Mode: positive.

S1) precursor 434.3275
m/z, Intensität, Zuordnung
399.2867, 100, C26H39O3+ loss of H2O + NH3
417.2981, 88, C26H41O4+ loss of NH3
381.2766, 48, C26H37O2+ loss of 2 H2O + NH3
191.1423, 22, C13H19O+
397.3113, 19, 
418.2986, 19, 
399.2514, 18, 
400.2957, 16, 
416.2882, 15, 
415.3155, 12, 
201.1677, 10, 
191.1806, 9, 
189.1623, 9, 
207.1706, 9, 
Best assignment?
Ion C26H44NO4+, likely [M+NH4]+ of C26H40O4; structure open. Confidence 0.93. Observed at 277 s.
Ranked candidates for C26H40O4 [M+NH4]+: CC=C1C(=O)C2C(CCC3(C)C(C(C)CCC(=O)O)CCC23)C2(C)CCC(O)CC12: 0.11; CC1(C)C(=O)CCC2(C)C1CCC1(C)C2CCC2C(C(=O)CCC(=O)O)CCC21C (in silico): 0.03; none of these: 0.86

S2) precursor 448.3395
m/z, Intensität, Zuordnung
413.3006, 100, C27H41O3+ loss of H2O + NH3
431.3125, 81, C27H43O4+ loss of NH3
395.2934, 29, C27H39O2+ loss of 2 H2O + NH3
430.2974, 23, 
414.3087, 21, 
395.2511, 12, 
396.2946, 11, 
432.3130, 10, 
377.2795, 9, C27H37O+ loss of H9NO3
207.1406, 9, 
412.2903, 8, 
429.3067, 7, 
191.1433, 6, C13H19O+
355.2621, 6, C24H35O2+ loss of C3H11NO2
Identity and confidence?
Ion C27H46NO4+, likely [M+NH4]+ of C27H42O4; structure open. Confidence 0.95. Observed at 276 s.

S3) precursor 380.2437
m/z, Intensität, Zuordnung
317.2093, 100, C20H29O3+ loss of CH5NO2
331.1870, 82, C20H27O4+ loss of CH7NO
363.2143, 78, C21H31O5+ loss of NH3
345.2038, 67, C21H29O4+ loss of H2O + NH3
313.1762, 63, C20H25O3+ loss of CH9NO2
285.1849, 46, C19H25O2+ loss of C2H9NO3
303.1952, 25, C19H27O3+ loss of C2H7NO2
207.0641, 21, C11H11O4+
295.1652, 19, C20H23O2+ loss of CH11NO3
346.2112, 17, 
327.1953, 17, C21H27O3+ loss of 2 H2O + NH3
267.1707, 16, C19H23O+
318.2106, 16, 
364.2167, 15, 
Identity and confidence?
Ion formula C21H34NO5+; adduct and structure open. Confidence 1.00. Observed at 274 s.

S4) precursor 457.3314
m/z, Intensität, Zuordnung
457.3304, 100, C29H45O4+ precursor
439.3196, 59, C29H43O3+ loss of H2O
203.1419, 25, C14H19O+
441.2952, 21, C28H41O4+ loss of CH4
421.3110, 17, C29H41O2+ loss of 2 H2O
421.2759, 11, 
423.2871, 10, C28H39O3+ loss of CH6O
440.3619, 10, 
440.3228, 8, 
441.2550, 8, 
423.2488, 7, 
121.1031, 7, 
438.3102, 7, 
187.1474, 6, C14H19+
Annotation?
Tentative composition C29H45O4+. Confidence 0.82. Observed at 273 s.

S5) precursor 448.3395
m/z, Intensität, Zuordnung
413.3038, 100, C27H41O3+ loss of H2O + NH3
431.3121, 76, C27H43O4+ loss of NH3
395.2926, 33, C27H39O2+ loss of 2 H2O + NH3
414.3055, 24, 
311.1619, 17, 
430.3032, 15, 
429.2957, 10, 
395.2530, 9, 
207.1351, 9, C13H19O2+
411.2886, 8, 
205.1591, 7, C14H21O+
371.2598, 7, C24H35O3+ loss of C3H11NO
159.1149, 6, C12H15+
396.2940, 6, 
Which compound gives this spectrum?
Ion C27H46NO4+, likely [M+NH4]+ of C27H42O4; structure open. Confidence 0.95. Observed at 274 s.

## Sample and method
Organism: Euphorbia platyclada
Mass spectrometer: Maxis II q-TOF
Study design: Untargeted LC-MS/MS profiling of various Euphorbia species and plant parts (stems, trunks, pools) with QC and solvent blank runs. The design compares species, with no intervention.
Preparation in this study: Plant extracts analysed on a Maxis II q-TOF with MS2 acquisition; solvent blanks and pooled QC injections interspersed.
Title: Various plant parts
